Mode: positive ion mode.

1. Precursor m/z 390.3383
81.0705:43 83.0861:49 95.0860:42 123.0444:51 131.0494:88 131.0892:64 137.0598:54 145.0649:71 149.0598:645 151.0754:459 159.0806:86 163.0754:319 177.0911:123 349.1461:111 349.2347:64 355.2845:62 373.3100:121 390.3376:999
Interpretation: The ion is C25H44NO2+. RT 9.5 min.
Peaks:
- 390.3376 precursor
- 373.3100 C25H41O2+
- 177.0911 C11H13O2+
- 163.0754 C10H11O2+
- 159.0806 C11H11O+
- 151.0754 C9H11O2+
- 149.0598 C9H9O2+
- 145.0649 C10H9O+
- 137.0598 C8H9O2+
- 131.0494 C9H7O+
- 123.0444 C7H7O2+
- 95.0860 C7H11+
- 83.0861 C6H11+
- 81.0705 C6H9+

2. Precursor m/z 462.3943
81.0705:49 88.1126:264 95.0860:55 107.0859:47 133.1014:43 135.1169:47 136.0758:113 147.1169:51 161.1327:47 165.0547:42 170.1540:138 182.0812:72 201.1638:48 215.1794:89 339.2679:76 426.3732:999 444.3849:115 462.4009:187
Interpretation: C29H52NO3+; most likely C29H51NO3 as [M+H]+. No structure assigned. RT 9.5 min.
Peaks:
- 444.3849 C29H50NO2+
- 426.3732 C29H48NO+
- 215.1794 C16H23+
- 201.1638 C15H21+
- 182.0812 C9H12NO3+
- 170.1540 C10H20NO+
- 165.0547 C9H9O3+
- 161.1327 C12H17+
- 147.1169 C11H15+
- 136.0758 C8H10NO+
- 135.1169 C10H15+
- 133.1014 C10H13+
- 107.0859 C8H11+
- 95.0860 C7H11+
- 88.1126 C5H14N+
- 81.0705 C6H9+

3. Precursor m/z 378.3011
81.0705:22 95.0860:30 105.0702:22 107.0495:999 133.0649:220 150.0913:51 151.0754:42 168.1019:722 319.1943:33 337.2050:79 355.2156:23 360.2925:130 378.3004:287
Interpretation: The ion is C23H40NO3+. Likely class: Benzene and substituted derivatives. RT 9.5 min.
Peaks:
- 378.3004 precursor
- 168.1019 C9H14NO2+
- 151.0754 C9H11O2+
- 150.0913 C9H12NO+
- 133.0649 C9H9O+
- 107.0495 C7H7O+

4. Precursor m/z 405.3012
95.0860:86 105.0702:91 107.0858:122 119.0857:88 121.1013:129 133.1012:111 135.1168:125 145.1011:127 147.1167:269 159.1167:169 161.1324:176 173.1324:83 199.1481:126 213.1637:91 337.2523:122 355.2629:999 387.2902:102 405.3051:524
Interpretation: No confident match or formula. RT 9.5 min.

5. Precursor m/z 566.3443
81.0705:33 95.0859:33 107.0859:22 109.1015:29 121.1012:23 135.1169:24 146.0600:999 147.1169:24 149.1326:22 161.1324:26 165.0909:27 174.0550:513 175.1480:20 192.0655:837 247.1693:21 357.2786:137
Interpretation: C34H48NO6+; most likely C34H47NO6 as [M+H]+. No structure assigned. RT 9.5 min.
Peaks:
- 357.2786 C24H37O2+
- 192.0655 C10H10NO3+
- 174.0550 C10H8NO2+
- 146.0600 C9H8NO+
Chance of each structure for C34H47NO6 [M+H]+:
- CC(CCC(=O)O)C1CCC2C3C(O)CC4CC(OC(=O)CC5C(=O)Nc6ccccc65)CCC4(C)C3CCC12C (in silico), p=17%
- CC(CCC(=O)O)C1CCC2C3CC(O)C4CC(OC(=O)CC5C(=O)Nc6ccccc65)CCC4(C)C3CCC12C (in silico), p=5%
- not listed, p=78%

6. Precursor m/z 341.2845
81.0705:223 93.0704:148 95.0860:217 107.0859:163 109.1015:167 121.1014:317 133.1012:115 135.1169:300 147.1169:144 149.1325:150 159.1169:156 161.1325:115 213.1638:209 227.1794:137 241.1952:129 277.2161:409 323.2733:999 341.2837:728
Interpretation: The ion is C24H37O+. Likely class: Steroids and steroid derivatives. RT 9.6 min.
Peaks:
- 341.2837 precursor
- 323.2733 C24H35+
- 241.1952 C18H25+
- 227.1794 C17H23+
- 213.1638 C16H21+
- 161.1325 C12H17+
- 159.1169 C12H15+
- 149.1325 C11H17+
- 147.1169 C11H15+
- 135.1169 C10H15+
- 133.1012 C10H13+
- 121.1014 C9H13+
- 109.1015 C8H13+
- 107.0859 C8H11+
- 95.0860 C7H11+
- 93.0704 C7H9+
- 81.0705 C6H9+

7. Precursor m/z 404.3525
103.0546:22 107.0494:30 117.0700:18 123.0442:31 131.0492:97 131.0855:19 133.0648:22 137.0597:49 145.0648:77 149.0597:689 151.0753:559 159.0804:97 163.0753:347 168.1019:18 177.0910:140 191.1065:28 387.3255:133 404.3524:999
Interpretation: The ion is C26H46NO2+. RT 9.7 min.
Peaks:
- 404.3524 precursor
- 387.3255 C26H43O2+
- 191.1065 C12H15O2+
- 177.0910 C11H13O2+
- 163.0753 C10H11O2+
- 159.0804 C11H11O+
- 151.0753 C9H11O2+
- 149.0597 C9H9O2+
- 145.0648 C10H9O+
- 137.0597 C8H9O2+
- 131.0492 C9H7O+
- 123.0442 C7H7O2+
- 107.0494 C7H7O+

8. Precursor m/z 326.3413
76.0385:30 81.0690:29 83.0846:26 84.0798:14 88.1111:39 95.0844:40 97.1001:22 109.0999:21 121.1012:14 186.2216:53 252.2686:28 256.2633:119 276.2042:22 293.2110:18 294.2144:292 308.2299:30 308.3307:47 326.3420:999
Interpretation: Not annotated. RT 9.7 min.

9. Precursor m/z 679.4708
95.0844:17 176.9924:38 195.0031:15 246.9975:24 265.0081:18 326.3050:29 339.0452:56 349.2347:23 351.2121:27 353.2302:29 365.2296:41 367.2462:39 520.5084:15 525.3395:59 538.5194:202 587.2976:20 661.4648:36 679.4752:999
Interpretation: No confident match or formula. RT 9.7 min.

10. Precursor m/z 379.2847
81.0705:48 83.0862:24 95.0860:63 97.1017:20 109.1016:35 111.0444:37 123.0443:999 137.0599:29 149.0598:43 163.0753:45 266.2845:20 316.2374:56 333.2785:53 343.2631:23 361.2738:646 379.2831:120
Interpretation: The ion is C23H39O4+. RT 9.7 min.
Peaks:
- 379.2831 precursor
- 361.2738 C23H37O3+
- 333.2785 C22H37O2+
- 163.0753 C10H11O2+
- 149.0598 C9H9O2+
- 123.0443 C7H7O2+
- 95.0860 C7H11+
- 81.0705 C6H9+

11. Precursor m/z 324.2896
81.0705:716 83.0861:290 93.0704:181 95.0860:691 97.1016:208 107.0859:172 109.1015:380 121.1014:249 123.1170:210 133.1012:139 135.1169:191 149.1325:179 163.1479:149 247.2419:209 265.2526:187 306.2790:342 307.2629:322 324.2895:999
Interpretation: The ion is C20H38NO2+. RT 9.8 min.
Peaks:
- 324.2895 precursor
- 307.2629 C20H35O2+
- 306.2790 C20H36NO+
- 265.2526 C18H33O+
- 247.2419 C18H31+
- 163.1479 C12H19+
- 149.1325 C11H17+
- 135.1169 C10H15+
- 133.1012 C10H13+
- 123.1170 C9H15+
- 121.1014 C9H13+
- 109.1015 C8H13+
- 107.0859 C8H11+
- 97.1016 C7H13+
- 95.0860 C7H11+
- 93.0704 C7H9+
- 83.0861 C6H11+
- 81.0705 C6H9+

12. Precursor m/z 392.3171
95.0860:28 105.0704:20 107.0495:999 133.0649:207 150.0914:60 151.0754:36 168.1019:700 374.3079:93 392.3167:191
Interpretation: C24H42NO3+; most likely C24H41NO3 as [M+H]+. No structure assigned. RT 9.8 min.
Peaks:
- 392.3167 precursor
- 168.1019 C9H14NO2+
- 150.0914 C9H12NO+
- 133.0649 C9H9O+
- 107.0495 C7H7O+
Chance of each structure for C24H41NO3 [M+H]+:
- CCCCCCCCCCCCCCC(=O)NC(CO)Cc1ccc(O)cc1 (in silico), p=16%
- not listed, p=84%

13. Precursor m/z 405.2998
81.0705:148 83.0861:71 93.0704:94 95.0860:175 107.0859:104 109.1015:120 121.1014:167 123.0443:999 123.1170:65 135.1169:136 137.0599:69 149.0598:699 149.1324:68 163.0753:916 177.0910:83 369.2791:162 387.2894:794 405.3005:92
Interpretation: The ion is C25H41O4+. RT 9.9 min.
Peaks:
- 405.3005 precursor
- 387.2894 C25H39O3+
- 369.2791 C25H37O2+
- 177.0910 C11H13O2+
- 163.0753 C10H11O2+
- 149.1324 C11H17+
- 149.0598 C9H9O2+
- 137.0599 C8H9O2+
- 135.1169 C10H15+
- 123.1170 C9H15+
- 123.0443 C7H7O2+
- 121.1014 C9H13+
- 109.1015 C8H13+
- 107.0859 C8H11+
- 95.0860 C7H11+
- 93.0704 C7H9+
- 83.0861 C6H11+
- 81.0705 C6H9+

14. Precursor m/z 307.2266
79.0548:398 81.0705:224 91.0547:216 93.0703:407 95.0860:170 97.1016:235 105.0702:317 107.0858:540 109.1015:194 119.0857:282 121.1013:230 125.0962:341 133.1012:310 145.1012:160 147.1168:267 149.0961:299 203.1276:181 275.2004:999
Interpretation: The ion is C19H31O3+. RT 9.9 min.
Peaks:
- 275.2004 C18H27O2+
- 149.0961 C10H13O+
- 147.1168 C11H15+
- 145.1012 C11H13+
- 133.1012 C10H13+
- 125.0962 C8H13O+
- 121.1013 C9H13+
- 119.0857 C9H11+
- 109.1015 C8H13+
- 107.0858 C8H11+
- 105.0702 C8H9+
- 97.1016 C7H13+
- 95.0860 C7H11+
- 93.0703 C7H9+
- 91.0547 C7H7+
- 81.0705 C6H9+
- 79.0548 C6H7+

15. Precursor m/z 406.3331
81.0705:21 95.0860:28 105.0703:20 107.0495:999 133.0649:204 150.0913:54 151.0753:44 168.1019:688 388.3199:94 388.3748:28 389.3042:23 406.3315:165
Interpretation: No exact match. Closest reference: 3-hydroxyoctadecanoyl 3-methoxytyramine, CCCCCCCCCCCCCCCC(O)CC(=O)NCCc1ccc(O)c(OC)c1 ([M+H]+ 450.3578), shifted by -44.0262 (-C2H4O). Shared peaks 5, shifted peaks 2. So [M+H]+ of C25H43NO3. The formula is firmer than the structure. RT 10.0 min.
Peaks:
- 406.3315 precursor
- 388.3199 C25H42NO2+
- 168.1019 C9H14NO2+
- 151.0753 C9H11O2+
- 107.0495 C7H7O+
- 95.0860 C7H11+
- 81.0705 C6H9+

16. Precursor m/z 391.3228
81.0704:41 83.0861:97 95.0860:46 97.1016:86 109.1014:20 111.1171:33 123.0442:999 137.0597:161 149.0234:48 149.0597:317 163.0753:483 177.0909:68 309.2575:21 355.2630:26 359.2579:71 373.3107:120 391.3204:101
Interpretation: The ion is C25H43O3+. Likely class: Fatty Acyls. RT 10.0 min.
Peaks:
- 391.3204 precursor
- 373.3107 C25H41O2+
- 177.0909 C11H13O2+
- 163.0753 C10H11O2+
- 149.0597 C9H9O2+
- 137.0597 C8H9O2+
- 123.0442 C7H7O2+
- 97.1016 C7H13+
- 95.0860 C7H11+
- 83.0861 C6H11+
- 81.0704 C6H9+
Chance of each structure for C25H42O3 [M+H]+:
- 1-(3,5-dihydroxyphenyl)nonadecan-2-one, CCCCCCCCCCCCCCCCCC(=O)Cc1cc(O)cc(O)c1, p=10%
- OCCCCCCCCCCC=CCCCCCCCc1cc(O)cc(O)c1 (in silico), p=3%
- not listed, p=87%

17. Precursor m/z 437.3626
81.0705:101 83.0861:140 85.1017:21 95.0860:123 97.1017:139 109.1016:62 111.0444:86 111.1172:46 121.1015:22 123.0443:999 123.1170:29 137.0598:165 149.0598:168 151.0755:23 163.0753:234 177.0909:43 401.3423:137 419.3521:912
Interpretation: C27H49O4+; most likely C27H48O4 as [M+H]+. No structure assigned. Likely class: Fatty Acyls. RT 10.0 min.
Peaks:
- 419.3521 C27H47O3+
- 401.3423 C27H45O2+
- 177.0909 C11H13O2+
- 163.0753 C10H11O2+
- 149.0598 C9H9O2+
- 137.0598 C8H9O2+
- 123.0443 C7H7O2+
- 111.1172 C8H15+
- 111.0444 C6H7O2+
- 109.1016 C8H13+
- 97.1017 C7H13+
- 95.0860 C7H11+
- 83.0861 C6H11+
- 81.0705 C6H9+
Chance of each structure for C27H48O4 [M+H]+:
- OCCCCCCCCCCCCCCCCCCCC(O)Cc1cc(O)cc(O)c1 (in silico), p=7%
- CCCCCCC(O)C(O)CCCCCCCCCCCCCc1cc(O)cc(O)c1 (in silico), p=6%
- not listed, p=87%

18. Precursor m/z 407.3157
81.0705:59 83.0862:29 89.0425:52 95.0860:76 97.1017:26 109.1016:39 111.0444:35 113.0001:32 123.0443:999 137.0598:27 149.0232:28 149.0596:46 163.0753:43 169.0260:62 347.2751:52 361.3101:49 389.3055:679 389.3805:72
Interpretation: C25H43O4+; most likely C25H42O4 as [M+H]+. No structure assigned. RT 10.1 min.
Peaks:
- 389.3055 C25H41O3+
- 361.3101 C24H41O2+
- 163.0753 C10H11O2+
- 149.0596 C9H9O2+
- 123.0443 C7H7O2+
- 95.0860 C7H11+
- 81.0705 C6H9+
Chance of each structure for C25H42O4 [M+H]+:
- O=C(O)CCCCCCCCCCCCCCCCCCc1cc(O)cc(O)c1 (in silico), p=11%
- not listed, p=89%

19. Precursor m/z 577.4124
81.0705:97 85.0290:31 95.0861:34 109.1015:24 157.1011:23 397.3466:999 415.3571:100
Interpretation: C34H57O7+; most likely C34H56O7 as [M+H]+. No structure assigned. Likely class: Steroids and steroid derivatives. RT 10.1 min.
Peaks:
- 415.3571 C28H47O2+
- 397.3466 C28H45O+
- 81.0705 C6H9+
Chance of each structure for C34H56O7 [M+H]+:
- CC(C)C(C)CCC(C)C1CCC2C3C(=O)C=C4CC(OC5OC(CO)C(O)C(O)C5O)CCC4(C)C3CCC12C (in silico), p=11%
- CC(C)C(C)CCC(C)C1CCC2C3CC=C4CC(OC5OC(CO)C(O)C(O)C5O)CCC4(C)C3C(=O)CC12C, p=4%
- not listed, p=85%

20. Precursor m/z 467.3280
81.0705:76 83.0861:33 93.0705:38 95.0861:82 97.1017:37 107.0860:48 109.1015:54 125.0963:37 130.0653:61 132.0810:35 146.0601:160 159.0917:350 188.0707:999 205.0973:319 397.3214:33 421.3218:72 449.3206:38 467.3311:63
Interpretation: C29H43N2O3+; most likely C29H42N2O3 as [M+H]+. No structure assigned. RT 10.1 min.
Peaks:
- 467.3311 precursor
- 421.3218 C28H41N2O+
- 205.0973 C11H13N2O2+
- 188.0707 C11H10NO2+
- 159.0917 C10H11N2+
- 146.0601 C9H8NO+
- 130.0653 C9H8N+
- 109.1015 C8H13+
- 107.0860 C8H11+
- 95.0861 C7H11+
- 81.0705 C6H9+

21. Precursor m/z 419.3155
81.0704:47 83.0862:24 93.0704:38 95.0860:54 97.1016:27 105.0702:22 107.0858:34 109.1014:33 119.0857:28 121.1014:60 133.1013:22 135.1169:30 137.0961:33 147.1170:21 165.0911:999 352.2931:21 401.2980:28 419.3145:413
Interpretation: The ion is C26H43O4+. RT 10.2 min.
Peaks:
- 419.3145 precursor
- 165.0911 C10H13O2+
- 121.1014 C9H13+
- 95.0860 C7H11+
- 81.0704 C6H9+

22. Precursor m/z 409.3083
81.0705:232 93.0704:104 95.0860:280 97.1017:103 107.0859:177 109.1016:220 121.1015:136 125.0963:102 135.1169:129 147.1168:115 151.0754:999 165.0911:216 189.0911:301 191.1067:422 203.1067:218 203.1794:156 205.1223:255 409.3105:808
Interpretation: The ion is C28H41O2+. Likely class: Prenol lipids. RT 10.2 min.
Peaks:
- 409.3105 precursor
- 205.1223 C13H17O2+
- 203.1794 C15H23+
- 203.1067 C13H15O2+
- 191.1067 C12H15O2+
- 189.0911 C12H13O2+
- 165.0911 C10H13O2+
- 151.0754 C9H11O2+
- 147.1168 C11H15+
- 135.1169 C10H15+
- 125.0963 C8H13O+
- 121.1015 C9H13+
- 109.1016 C8H13+
- 107.0859 C8H11+
- 97.1017 C7H13+
- 95.0860 C7H11+
- 93.0704 C7H9+
- 81.0705 C6H9+
Chance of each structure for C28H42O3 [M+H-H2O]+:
- 13'-Hydroxy-gamma-tocotrienol, CC(=CCCC(C)=CCCC(C)=CCCC1(C)CCc2cc(O)c(C)c(C)c2O1)CO, p=12%
- not listed, p=88%

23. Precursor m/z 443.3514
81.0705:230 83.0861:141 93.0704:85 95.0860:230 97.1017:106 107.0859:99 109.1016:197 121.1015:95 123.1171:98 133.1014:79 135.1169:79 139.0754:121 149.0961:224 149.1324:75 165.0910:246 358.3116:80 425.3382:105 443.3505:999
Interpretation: The ion is C29H47O3+. RT 10.2 min.
Peaks:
- 443.3505 precursor
- 165.0910 C10H13O2+
- 149.1324 C11H17+
- 149.0961 C10H13O+
- 139.0754 C8H11O2+
- 135.1169 C10H15+
- 133.1014 C10H13+
- 123.1171 C9H15+
- 121.1015 C9H13+
- 109.1016 C8H13+
- 107.0859 C8H11+
- 97.1017 C7H13+
- 95.0860 C7H11+
- 93.0704 C7H9+
- 83.0861 C6H11+
- 81.0705 C6H9+

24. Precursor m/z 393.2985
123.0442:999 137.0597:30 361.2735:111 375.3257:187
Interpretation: C24H41O4+; most likely C24H40O4 as [M+H]+. No structure assigned. RT 10.2 min.
Peaks:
- 361.2735 C23H37O3+
- 123.0442 C7H7O2+
Chance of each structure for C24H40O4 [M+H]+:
- COC(=O)CCCCCCCCCCCCCCCCc1cc(O)cc(O)c1 (in silico), p=13%
- not listed, p=87%

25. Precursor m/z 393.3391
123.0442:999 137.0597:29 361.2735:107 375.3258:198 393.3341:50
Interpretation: No annotation. RT 10.2 min.

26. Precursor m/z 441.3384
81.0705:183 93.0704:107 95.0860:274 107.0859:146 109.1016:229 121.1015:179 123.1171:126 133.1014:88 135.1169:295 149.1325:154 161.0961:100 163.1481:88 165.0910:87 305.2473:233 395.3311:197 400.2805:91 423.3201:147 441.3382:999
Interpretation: Level 3: related to the [M+H-H2O]+ ion of enoxolone, CC1(C(=O)O)CCC2(C)CCC3(C)C(=CC(=O)C4C5(C)CCC(O)C(C)(C)C5CCC43C)C2C1, with -C (-12.0000 Da). 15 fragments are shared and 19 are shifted. Ion formula C29H45O3+. The scaffold is a hypothesis. RT 10.3 min.
Peaks:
- 441.3382 precursor
- 395.3311 C28H43O+
- 163.1481 C12H19+
- 161.0961 C11H13O+
- 149.1325 C11H17+
- 135.1169 C10H15+
- 133.1014 C10H13+
- 123.1171 C9H15+
- 121.1015 C9H13+
- 109.1016 C8H13+
- 107.0859 C8H11+
- 95.0860 C7H11+
- 93.0704 C7H9+
- 81.0705 C6H9+

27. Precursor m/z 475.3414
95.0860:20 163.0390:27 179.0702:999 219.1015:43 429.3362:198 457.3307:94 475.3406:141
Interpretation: The ion is C29H47O5+. RT 10.3 min.
Peaks:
- 475.3406 precursor
- 457.3307 C29H45O4+
- 429.3362 C28H45O3+
- 219.1015 C13H15O3+
- 179.0702 C10H11O3+

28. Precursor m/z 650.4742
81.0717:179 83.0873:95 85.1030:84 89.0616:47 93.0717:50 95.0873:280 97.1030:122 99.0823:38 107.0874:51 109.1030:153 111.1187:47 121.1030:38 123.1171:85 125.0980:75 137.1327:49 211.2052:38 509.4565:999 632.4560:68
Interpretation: PE 29:0, C34H68NO8P, [M+H]+; phosphatidylethanolamine by its class-specific fragments. RT 10.4 min.
Peaks:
- 509.4565 C32H61O4+
- 137.1327 C10H17+
- 123.1171 C9H15+

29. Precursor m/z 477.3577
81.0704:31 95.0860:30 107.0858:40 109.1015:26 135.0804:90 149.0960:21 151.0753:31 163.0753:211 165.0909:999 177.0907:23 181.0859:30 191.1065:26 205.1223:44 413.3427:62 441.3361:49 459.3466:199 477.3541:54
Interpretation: The ion is C29H49O5+. RT 10.4 min.
Peaks:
- 477.3541 precursor
- 459.3466 C29H47O4+
- 441.3361 C29H45O3+
- 413.3427 C28H45O2+
- 205.1223 C13H17O2+
- 165.0909 C10H13O2+
- 163.0753 C10H11O2+
- 135.0804 C9H11O+
- 107.0858 C8H11+

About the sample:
Sample origin: Mus musculus
MS platform: Q Exactive
Study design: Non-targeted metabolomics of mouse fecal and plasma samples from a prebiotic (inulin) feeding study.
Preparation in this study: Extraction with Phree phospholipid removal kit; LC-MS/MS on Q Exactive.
Sample: material: feces; extract: Phree phospholipid removal kit; treatment: inulin prebiotic
Data set: Plasma and Fecal Samples
Accession: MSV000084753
